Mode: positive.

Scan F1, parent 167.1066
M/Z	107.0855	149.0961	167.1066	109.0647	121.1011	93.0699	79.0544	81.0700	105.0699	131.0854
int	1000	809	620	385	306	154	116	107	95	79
assignment	C8H11+	C10H13O+	precursor	C7H9O+	-	C7H9+	C6H7+	C6H9+	C8H9+	C10H11+
Assignment: Ion formula C10H15O2+; adduct and structure open. May be an in-source fragment. (p = 1.00). Retention 4.6 min.

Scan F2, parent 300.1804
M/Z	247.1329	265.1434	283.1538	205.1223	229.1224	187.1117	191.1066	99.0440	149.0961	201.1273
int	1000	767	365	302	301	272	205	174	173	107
assignment	C15H19O3+	C15H21O4+	C15H23O5+	C13H17O2+	C15H17O2+	C13H15O+	C12H15O2+	C5H7O2+	C10H13O+	C14H17O+
Assignment: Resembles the [M+NH4]+ spectrum of a known compound (C=C1C(=O)OC2C1CCC(C)C1(CCC(=O)O1)C2(C)O, m/z 298.1649); the precursor differs by +H2. Likely C15H22O5, observed as [M+NH4]+. The scaffold is a hypothesis. Retention 4.7 min.

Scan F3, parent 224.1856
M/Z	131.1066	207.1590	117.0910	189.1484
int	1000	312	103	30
assignment	C7H15O2+	C10H23O4+	C6H13O2+	-
Assignment: Likely formula C10H22O4 ([M+NH4]+, ion C10H26NO4+). (p = 0.99). Retention 4.7 min.
Ranked candidates for C10H22O4 [M+NH4]+: COCC(C)OCC(C)OCC(C)O, p=8%; 3-[3-(3-methoxypropoxy)propoxy]propan-1-ol, COCCCOCCCOCCCO, p=7%; 1-[1-(2-methoxypropoxy)propan-2-yloxy]propan-2-ol, COC(C)COCC(C)OCC(C)O, p=7%; 1-[2-(2-methoxypropoxy)propoxy]propan-2-ol, COC(C)COC(C)COCC(C)O, p=3%; none of these, p=75%

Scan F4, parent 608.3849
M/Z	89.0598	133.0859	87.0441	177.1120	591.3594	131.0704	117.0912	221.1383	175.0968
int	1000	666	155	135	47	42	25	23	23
assignment	C4H9O2+	-	C4H7O2+	C8H17O4+	-	-	C6H13O2+	C10H21O5+	-
Assignment: [M+NH4]+ of C26H54O14. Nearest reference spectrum HO-PEG13-OH, C(COCCOCCOCCOCCOCCO)OCCOCCOCCOCCOCCOCCOCCO; the fit is partial, so an isomer is as likely. Retention 4.7 min.

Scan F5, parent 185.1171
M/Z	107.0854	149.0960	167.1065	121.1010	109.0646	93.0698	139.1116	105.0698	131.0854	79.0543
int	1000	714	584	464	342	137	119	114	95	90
assignment	C8H11+	C10H13O+	C10H15O2+	-	C7H9O+	C7H9+	C9H15O+	C8H9+	C10H11+	C6H7+
Assignment: Likely formula C10H16O3 ([M+H]+, ion C10H17O3+). (p = 0.94). Retention 4.7 min.
Ranked candidates for C10H16O3 [M+H]+: 3-isopropenyl-6-oxoheptanoic acid, C=C(C)C(CCC(C)=O)CC(=O)O, p=16%; CC(=O)CCCCC1CCC(=O)O1 (in silico), p=8%; none of these, p=76%

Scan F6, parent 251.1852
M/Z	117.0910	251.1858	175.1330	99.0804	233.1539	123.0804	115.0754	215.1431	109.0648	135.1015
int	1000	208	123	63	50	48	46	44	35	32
assignment	C6H13O2+	precursor	C9H19O3+	C6H11O+	-	-	C6H11O2+	-	-	-
Assignment: Likely formula C12H26O5 ([M+H]+, ion C12H27O5+). Likely class: Organooxygen compounds. (p = 0.98). Retention 4.7 min.
Ranked candidates for C12H26O5 [M+H]+: Tetrapropylene glycol, CC(O)COC(C)COC(C)COC(C)CO, p=16%; 3-[3-[3-(3-hydroxypropoxy)propoxy]propoxy]propan-1-ol, OCCCOCCCOCCCOCCCO, p=7%; CC(O)COC(C)COCC(C)OCC(C)O, p=6%; CC(O)COCC(C)OC(C)COCC(C)O, p=4%; none of these, p=67%

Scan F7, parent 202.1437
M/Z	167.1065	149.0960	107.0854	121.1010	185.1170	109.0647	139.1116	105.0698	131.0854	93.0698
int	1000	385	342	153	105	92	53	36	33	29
assignment	C10H15O2+	C10H13O+	C8H11+	-	C10H17O3+	C7H9O+	C9H15O+	-	-	-
Assignment: Likely formula C10H16O3 ([M+NH4]+, ion C10H20NO3+). (p = 0.99). Retention 4.7 min.
Ranked candidates for C10H16O3 [M+NH4]+: CC(=O)CCCCC1CCC(=O)O1 (in silico), p=17%; CC(=O)CCC1CC(=O)OC1(C)C, p=3%; 6,6-dimethyl-5-(2-oxopropyl)oxan-2-one, CC(=O)CC1CCC(=O)OC1(C)C, p=3%; none of these, p=77%

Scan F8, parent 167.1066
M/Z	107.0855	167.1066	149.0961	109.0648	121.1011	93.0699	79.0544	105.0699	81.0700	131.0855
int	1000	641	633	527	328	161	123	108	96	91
assignment	C8H11+	precursor	C10H13O+	C7H9O+	-	C7H9+	C6H7+	C8H9+	C6H9+	C10H11+
Assignment: Ion formula C10H15O2+; adduct and structure open. May be an in-source fragment. (p = 1.00). Retention 4.7 min.

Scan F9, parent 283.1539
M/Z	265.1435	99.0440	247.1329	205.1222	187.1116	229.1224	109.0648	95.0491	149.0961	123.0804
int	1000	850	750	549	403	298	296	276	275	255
assignment	C15H21O4+	C5H7O2+	C15H19O3+	C13H17O2+	C13H15O+	C15H17O2+	C7H9O+	C6H7O+	C10H13O+	-
Assignment: Ion formula C15H23O5+; adduct and structure open. Another ion of the same compound would help confirm this. (p = 0.98). Retention 4.7 min.

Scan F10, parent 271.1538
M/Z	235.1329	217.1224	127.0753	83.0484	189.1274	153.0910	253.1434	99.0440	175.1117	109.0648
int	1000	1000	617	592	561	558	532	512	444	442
assignment	C14H19O3+	C14H17O2+	C7H11O2+	C5H7O+	C13H17O+	C9H13O2+	C14H21O4+	C5H7O2+	C12H15O+	C7H9O+
Assignment: Ion formula C14H23O5+; adduct and structure open. (p = 1.00). Retention 4.7 min.

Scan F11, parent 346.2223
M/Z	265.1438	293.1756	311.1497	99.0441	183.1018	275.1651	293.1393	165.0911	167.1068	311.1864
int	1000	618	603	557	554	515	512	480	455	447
assignment	C15H21O4+	C17H25O4+	-	C5H7O2+	C10H15O3+	C17H23O3+	-	C10H13O2+	C10H15O2+	-
Assignment: Likely formula C17H28O6 ([M+NH4]+, ion C17H32NO6+). (p = 0.93). Retention 4.7 min.

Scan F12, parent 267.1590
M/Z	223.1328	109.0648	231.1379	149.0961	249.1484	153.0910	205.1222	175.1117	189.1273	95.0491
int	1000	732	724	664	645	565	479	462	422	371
assignment	C13H19O3+	C7H9O+	C15H19O2+	C10H13O+	C15H21O3+	C9H13O2+	C13H17O2+	C12H15O+	C13H17O+	C6H7O+
Assignment: Ion formula C15H23O4+; adduct and structure open. (p = 1.00). Retention 4.8 min.

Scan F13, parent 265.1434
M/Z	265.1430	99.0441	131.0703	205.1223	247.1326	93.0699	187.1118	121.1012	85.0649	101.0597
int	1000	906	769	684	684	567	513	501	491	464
assignment	precursor	C5H7O2+	C6H11O3+	C13H17O2+	C15H19O3+	C7H9+	C13H15O+	-	C5H9O+	C5H9O2+
Assignment: Ion formula C15H21O4+; adduct and structure open. (p = 1.00). Retention 4.8 min.

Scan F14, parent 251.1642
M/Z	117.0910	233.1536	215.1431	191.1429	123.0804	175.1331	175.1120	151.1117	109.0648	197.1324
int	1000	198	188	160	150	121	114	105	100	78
assignment	C6H13O2+	C15H21O2+	C15H19O+	C13H19O+	-	C9H19O3+	C12H15O+	C10H15O+	C7H9O+	C15H17+
Assignment: Ion formula C15H23O3+; adduct and structure open. (p = 1.00). Retention 4.8 min.

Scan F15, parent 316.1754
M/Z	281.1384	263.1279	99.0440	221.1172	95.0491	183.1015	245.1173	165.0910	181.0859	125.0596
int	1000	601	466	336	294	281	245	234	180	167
assignment	C15H21O5+	C15H19O4+	C5H7O2+	C13H17O3+	C6H7O+	C10H15O3+	C15H17O3+	C10H13O2+	C10H13O3+	C7H9O2+
Assignment: Likely formula C15H22O6 ([M+NH4]+, ion C15H26NO6+). (p = 0.98). Retention 4.8 min.

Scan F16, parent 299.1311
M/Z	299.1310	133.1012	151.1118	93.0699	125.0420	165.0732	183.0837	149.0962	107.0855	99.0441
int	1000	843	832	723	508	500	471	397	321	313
assignment	precursor	-	C10H15O+	C7H9+	C7H9S+	C10H13S+	C10H15OS+	C10H13O+	C8H11+	C5H7O2+
Assignment: Ion formula C15H23O4S+; adduct and structure open. (p = 0.97). Retention 4.8 min.

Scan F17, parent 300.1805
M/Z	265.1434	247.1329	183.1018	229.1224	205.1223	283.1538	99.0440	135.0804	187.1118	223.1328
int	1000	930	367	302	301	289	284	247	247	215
assignment	C15H21O4+	C15H19O3+	C10H15O3+	C15H17O2+	C13H17O2+	C15H23O5+	C5H7O2+	C9H11O+	C13H15O+	C13H19O3+
Assignment: Likely formula C15H22O5 ([M+NH4]+, ion C15H26NO5+). (p = 0.98). Retention 4.8 min.

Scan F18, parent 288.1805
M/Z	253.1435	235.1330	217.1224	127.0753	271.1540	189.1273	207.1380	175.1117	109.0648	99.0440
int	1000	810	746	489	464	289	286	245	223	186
assignment	C14H21O4+	C14H19O3+	C14H17O2+	C7H11O2+	C14H23O5+	C13H17O+	C13H19O2+	C12H15O+	C7H9O+	-
Assignment: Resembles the [M+H]+ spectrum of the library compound (NC(CCCCCC(=O)O)CCCCC(=O)O, m/z 246.1700); the precursor differs by +C2H2O. Ion C14H26NO5+, neutral C14H25NO5. The scaffold is a hypothesis. Retention 4.8 min.

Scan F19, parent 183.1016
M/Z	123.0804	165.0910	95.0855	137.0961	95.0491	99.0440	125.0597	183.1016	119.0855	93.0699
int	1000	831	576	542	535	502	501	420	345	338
assignment	-	C10H13O2+	C7H11+	C9H13O+	C6H7O+	C5H7O2+	C7H9O2+	precursor	C9H11+	C7H9+
Assignment: Ion formula C10H15O3+; adduct and structure open. (p = 1.00). Retention 4.8 min.

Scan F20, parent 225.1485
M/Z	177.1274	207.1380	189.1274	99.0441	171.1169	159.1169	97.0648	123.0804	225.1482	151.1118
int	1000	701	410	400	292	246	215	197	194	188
assignment	C12H17O+	C13H19O2+	C13H17O+	C5H7O2+	C13H15+	C12H15+	C6H9O+	-	precursor	C10H15O+
Assignment: Likely formula C13H20O3 ([M+H]+, ion C13H21O3+). (p = 0.90). Retention 4.8 min.

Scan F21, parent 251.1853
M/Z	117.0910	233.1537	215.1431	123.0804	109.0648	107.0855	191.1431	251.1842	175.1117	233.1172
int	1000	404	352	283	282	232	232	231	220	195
assignment	C6H13O2+	-	-	-	C7H9O+	C8H11+	-	precursor	-	-
Assignment: Likely formula C12H26O5 ([M+H]+, ion C12H27O5+). (p = 0.97). Retention 4.8 min.

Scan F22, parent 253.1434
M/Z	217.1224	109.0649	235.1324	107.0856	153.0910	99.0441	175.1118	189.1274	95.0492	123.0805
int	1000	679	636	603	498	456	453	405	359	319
assignment	C14H17O2+	C7H9O+	C14H19O3+	C8H11+	-	-	C12H15O+	C13H17O+	C6H7O+	-
Assignment: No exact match. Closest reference: artemisinin, CC1CCC2C(C)C(=O)OC3OC4(C)CCC1C32OO4 ([M+H-H2O]+ 265.1434), shifted by -12.0000 (-C). Ion formula C14H21O4+. The formula is firmer than the structure. Possibly an in-source product of F18. Retention 4.8 min.

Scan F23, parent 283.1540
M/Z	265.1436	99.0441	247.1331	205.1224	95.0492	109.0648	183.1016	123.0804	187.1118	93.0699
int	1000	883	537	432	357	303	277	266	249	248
assignment	C15H21O4+	C5H7O2+	C15H19O3+	C13H17O2+	C6H7O+	C7H9O+	C10H15O3+	-	C13H15O+	C7H9+
Assignment: Ion formula C15H23O5+; adduct and structure open. (p = 1.00). Retention 4.8 min.

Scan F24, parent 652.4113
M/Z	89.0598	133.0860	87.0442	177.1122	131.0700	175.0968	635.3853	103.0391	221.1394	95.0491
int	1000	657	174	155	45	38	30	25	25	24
assignment	C4H9O2+	-	C4H7O2+	C8H17O4+	C6H11O3+	C8H15O4+	C28H59O15+	-	-	-
Assignment: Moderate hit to HO-PEG14-OH, OCCOCCOCCOCCOCCOCCOCCOCCOCCOCCOCCOCCOCCOCCO; C28H58O15 as [M+NH4]+. The formula is firmer than the structure. Retention 4.8 min.

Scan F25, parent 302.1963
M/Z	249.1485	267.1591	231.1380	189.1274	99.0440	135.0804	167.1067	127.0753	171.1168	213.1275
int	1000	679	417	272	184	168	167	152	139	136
assignment	C15H21O3+	C15H23O4+	C15H19O2+	C13H17O+	C5H7O2+	C9H11O+	C10H15O2+	C7H11O2+	C13H15+	C15H17O+
Assignment: Likely formula C15H24O5 ([M+NH4]+, ion C15H28NO5+). (p = 0.97). Retention 4.8 min.

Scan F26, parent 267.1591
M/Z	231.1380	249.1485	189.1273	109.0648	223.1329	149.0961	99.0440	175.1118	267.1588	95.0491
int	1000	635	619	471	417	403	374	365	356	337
assignment	C15H19O2+	C15H21O3+	C13H17O+	C7H9O+	C13H19O3+	C10H13O+	C5H7O2+	C12H15O+	precursor	C6H7O+
Assignment: Ion formula C15H23O4+; adduct and structure open. (p = 1.00). Retention 4.9 min.

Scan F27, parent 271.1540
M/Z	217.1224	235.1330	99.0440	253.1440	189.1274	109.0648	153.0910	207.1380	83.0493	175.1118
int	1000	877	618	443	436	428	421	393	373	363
assignment	C14H17O2+	C14H19O3+	C5H7O2+	C14H21O4+	C13H17O+	C7H9O+	C9H13O2+	C13H19O2+	C5H7O+	C12H15O+
Assignment: Ion formula C14H23O5+; adduct and structure open. (p = 1.00). Retention 4.9 min.

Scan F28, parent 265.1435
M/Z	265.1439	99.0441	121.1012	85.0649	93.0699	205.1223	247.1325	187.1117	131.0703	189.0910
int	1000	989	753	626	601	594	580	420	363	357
assignment	precursor	C5H7O2+	-	C5H9O+	C7H9+	C13H17O2+	C15H19O3+	C13H15O+	C6H11O3+	C12H13O2+
Assignment: Ion formula C15H21O4+; adduct and structure open. (p = 1.00). Retention 4.9 min.

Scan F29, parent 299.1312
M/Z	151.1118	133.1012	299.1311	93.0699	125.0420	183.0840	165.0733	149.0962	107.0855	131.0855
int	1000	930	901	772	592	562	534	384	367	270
assignment	C10H15O+	-	precursor	C7H9+	C7H9S+	C10H15OS+	C10H13S+	C10H13O+	C8H11+	C10H11+
Assignment: Ion formula C15H23O4S+; adduct and structure open. (p = 0.97). Retention 4.9 min.

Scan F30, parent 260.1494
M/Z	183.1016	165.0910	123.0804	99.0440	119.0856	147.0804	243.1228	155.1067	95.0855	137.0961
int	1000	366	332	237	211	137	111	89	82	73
assignment	C10H15O3+	C10H13O2+	-	C5H7O2+	C9H11+	C10H11O+	C12H19O5+	C9H15O2+	C7H11+	C9H13O+
Assignment: Ion formula C12H22NO5+; adduct and structure open. (p = 1.00). Retention 4.9 min.

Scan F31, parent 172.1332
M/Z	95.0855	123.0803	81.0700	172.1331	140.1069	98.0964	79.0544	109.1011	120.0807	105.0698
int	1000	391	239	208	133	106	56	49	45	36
assignment	C7H11+	-	C6H9+	precursor	C8H14NO+	C6H12N+	C6H7+	C8H13+	C8H10N+	-
Assignment: Ion formula C9H18NO2+; adduct and structure open. (p = 0.97). Retention 4.9 min.

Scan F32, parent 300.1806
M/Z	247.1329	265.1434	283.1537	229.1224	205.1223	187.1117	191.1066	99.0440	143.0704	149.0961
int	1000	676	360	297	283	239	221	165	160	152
assignment	C15H19O3+	C15H21O4+	C15H23O5+	C15H17O2+	C13H17O2+	C13H15O+	C12H15O2+	C5H7O2+	C7H11O3+	C10H13O+
Assignment: Likely formula C15H22O5 ([M+NH4]+, ion C15H26NO5+). (p = 0.99). Retention 4.9 min.

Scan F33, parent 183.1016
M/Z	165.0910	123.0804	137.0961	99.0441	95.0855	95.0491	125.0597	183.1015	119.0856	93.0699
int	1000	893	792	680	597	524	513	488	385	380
assignment	C10H13O2+	-	C9H13O+	C5H7O2+	C7H11+	C6H7O+	C7H9O2+	precursor	C9H11+	C7H9+
Assignment: Ion formula C10H15O3+; adduct and structure open. (p = 1.00). Retention 4.9 min.

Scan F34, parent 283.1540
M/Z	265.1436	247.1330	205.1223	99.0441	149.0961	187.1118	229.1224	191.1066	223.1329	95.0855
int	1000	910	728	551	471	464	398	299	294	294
assignment	C15H21O4+	C15H19O3+	C13H17O2+	C5H7O2+	C10H13O+	C13H15O+	C15H17O2+	C12H15O2+	C13H19O3+	C7H11+
Assignment: Ion formula C15H23O5+; adduct and structure open. (p = 1.00). Retention 4.9 min.

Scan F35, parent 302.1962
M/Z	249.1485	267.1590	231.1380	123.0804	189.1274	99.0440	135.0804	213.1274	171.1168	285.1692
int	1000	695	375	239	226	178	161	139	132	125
assignment	C15H21O3+	C15H23O4+	C15H19O2+	-	C13H17O+	C5H7O2+	C9H11O+	C15H17O+	C13H15+	C15H25O5+
Assignment: Ion formula C15H28NO5+; adduct and structure open. (p = 1.00). Retention 4.9 min.

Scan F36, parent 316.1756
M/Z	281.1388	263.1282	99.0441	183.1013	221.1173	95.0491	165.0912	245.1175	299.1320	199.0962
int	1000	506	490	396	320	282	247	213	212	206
assignment	C15H21O5+	C15H19O4+	C5H7O2+	C10H15O3+	C13H17O3+	C6H7O+	C10H13O2+	C15H17O3+	-	C10H15O4+
Assignment: Ion formula C15H26NO6+; adduct and structure open. (p = 1.00). Retention 4.9 min.

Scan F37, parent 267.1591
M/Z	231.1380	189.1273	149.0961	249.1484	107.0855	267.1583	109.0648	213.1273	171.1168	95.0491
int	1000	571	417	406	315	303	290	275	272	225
assignment	C15H19O2+	C13H17O+	C10H13O+	C15H21O3+	C8H11+	precursor	C7H9O+	C15H17O+	C13H15+	C6H7O+
Assignment: Ion formula C15H23O4+; adduct and structure open. (p = 1.00). Retention 5.0 min.

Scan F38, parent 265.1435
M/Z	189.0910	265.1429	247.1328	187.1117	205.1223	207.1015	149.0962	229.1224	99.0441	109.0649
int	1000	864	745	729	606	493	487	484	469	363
assignment	C12H13O2+	precursor	C15H19O3+	C13H15O+	C13H17O2+	C12H15O3+	C10H13O+	C15H17O2+	C5H7O2+	C7H9O+
Assignment: Ion formula C15H21O4+; adduct and structure open. (p = 1.00). Retention 5.0 min.

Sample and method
Source given for the study: environmental samples
Instrument: Q Exactive
Study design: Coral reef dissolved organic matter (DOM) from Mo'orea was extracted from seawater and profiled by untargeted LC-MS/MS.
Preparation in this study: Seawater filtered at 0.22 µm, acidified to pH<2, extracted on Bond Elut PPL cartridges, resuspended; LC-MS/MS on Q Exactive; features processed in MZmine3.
Material: seawater DOM (PPL extract)
Method: Q Exactive LC-MS/MS, PPL extract
Setting: coral reef, Mo'orea
Project: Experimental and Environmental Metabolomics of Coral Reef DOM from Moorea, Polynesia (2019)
